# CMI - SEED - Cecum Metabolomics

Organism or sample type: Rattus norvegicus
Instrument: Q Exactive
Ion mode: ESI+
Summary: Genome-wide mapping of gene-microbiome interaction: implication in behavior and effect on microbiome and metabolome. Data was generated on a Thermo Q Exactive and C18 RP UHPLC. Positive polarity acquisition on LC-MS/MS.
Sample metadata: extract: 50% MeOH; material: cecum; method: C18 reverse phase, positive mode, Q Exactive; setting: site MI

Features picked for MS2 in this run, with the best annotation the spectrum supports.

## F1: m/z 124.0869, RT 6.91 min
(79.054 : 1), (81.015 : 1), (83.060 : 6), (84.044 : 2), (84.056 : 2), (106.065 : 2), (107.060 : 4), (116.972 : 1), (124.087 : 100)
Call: The ion is C6H10N3+. Class: Diazines. Confidence 1.00.
Peaks: 124.087 precursor | 107.060 C6H7N2+ | 84.056 C3H6N3+ | 83.060 C4H7N2+

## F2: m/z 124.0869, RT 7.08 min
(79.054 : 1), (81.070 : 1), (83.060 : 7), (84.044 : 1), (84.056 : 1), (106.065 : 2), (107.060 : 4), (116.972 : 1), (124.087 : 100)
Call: The ion is C6H10N3+. Class: Diazines. Confidence 1.00.
Peaks: 124.087 precursor | 107.060 C6H7N2+ | 84.056 C3H6N3+ | 83.060 C4H7N2+

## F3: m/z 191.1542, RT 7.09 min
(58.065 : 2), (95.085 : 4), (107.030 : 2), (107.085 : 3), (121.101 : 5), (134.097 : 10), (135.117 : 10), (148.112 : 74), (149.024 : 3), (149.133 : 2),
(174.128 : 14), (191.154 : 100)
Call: C12H19N2+; most likely C12H18N2 as [M+H]+. No structure assigned. Confidence 0.95.
Possible structures for C12H18N2 [M+H]+ (probability): 1-(2,3-dimethylphenyl)piperazine, Cc1cccc(N2CCNCC2)c1C (0.07) | 1-(3,4-dimethylphenyl)piperazine, Cc1ccc(N2CCNCC2)cc1C (0.04) | 1-(3,5-dimethylphenyl)piperazine, Cc1cc(C)cc(N2CCNCC2)c1 (0.04) | other (0.85)
Peaks: 191.154 precursor | 174.128 C12H16N+ | 148.112 C10H14N+ | 135.117 C10H15+ | 134.097 C9H12N+ | 121.101 C9H13+ | 95.085 C7H11+

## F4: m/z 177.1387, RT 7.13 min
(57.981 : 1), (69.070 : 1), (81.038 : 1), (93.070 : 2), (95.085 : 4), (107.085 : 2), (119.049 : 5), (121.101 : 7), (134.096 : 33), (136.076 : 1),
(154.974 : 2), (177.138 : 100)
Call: C11H17N2+; most likely C11H16N2 as [M+H]+. No structure assigned. Confidence 0.84.
Possible structures for C11H16N2 [M+H]+ (probability): 1-(3-Methylphenyl)piperazine, Cc1cccc(N2CCNCC2)c1 (0.19) | 1-(4-methylphenyl)piperazine, Cc1ccc(N2CCNCC2)cc1 (0.05) | Ortho-Methylphenylpiperazine, Cc1ccccc1N1CCNCC1 (0.03) | 1-methyl-3-phenylpiperazine, CN1CCNC(c2ccccc2)C1 (0.03) | other (0.70)
Peaks: 177.138 precursor | 134.096 C9H12N+ | 121.101 C9H13+ | 107.085 C8H11+ | 95.085 C7H11+ | 93.070 C7H9+

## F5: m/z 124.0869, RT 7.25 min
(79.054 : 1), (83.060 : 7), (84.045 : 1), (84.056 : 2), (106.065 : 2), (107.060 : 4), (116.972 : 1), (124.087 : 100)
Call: The ion is C6H10N3+. Class: Diazines. Confidence 1.00.
Peaks: 124.087 precursor | 107.060 C6H7N2+ | 84.056 C3H6N3+ | 83.060 C4H7N2+

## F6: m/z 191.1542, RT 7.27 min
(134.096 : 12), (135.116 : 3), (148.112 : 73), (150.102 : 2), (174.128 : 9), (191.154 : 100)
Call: C12H19N2+; most likely C12H18N2 as [M+H]+. No structure assigned. Confidence 0.90.
Peaks: 191.154 precursor | 174.128 C12H16N+ | 148.112 C10H14N+ | 134.096 C9H12N+

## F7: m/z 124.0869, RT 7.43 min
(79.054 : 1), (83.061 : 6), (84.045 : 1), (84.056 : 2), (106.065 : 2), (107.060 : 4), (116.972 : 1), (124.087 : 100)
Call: The ion is C6H10N3+. Class: Diazines. Confidence 1.00.
Peaks: 124.087 precursor | 107.060 C6H7N2+ | 84.056 C3H6N3+ | 83.061 C4H7N2+

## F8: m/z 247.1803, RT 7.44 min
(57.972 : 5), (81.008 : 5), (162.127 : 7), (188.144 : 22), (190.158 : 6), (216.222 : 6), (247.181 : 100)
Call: The ion is C15H23N2O+. Confidence 0.98.
Peaks: 247.181 precursor | 188.144 C13H18N+ | 162.127 C11H16N+ | 81.008 C3HN2O+
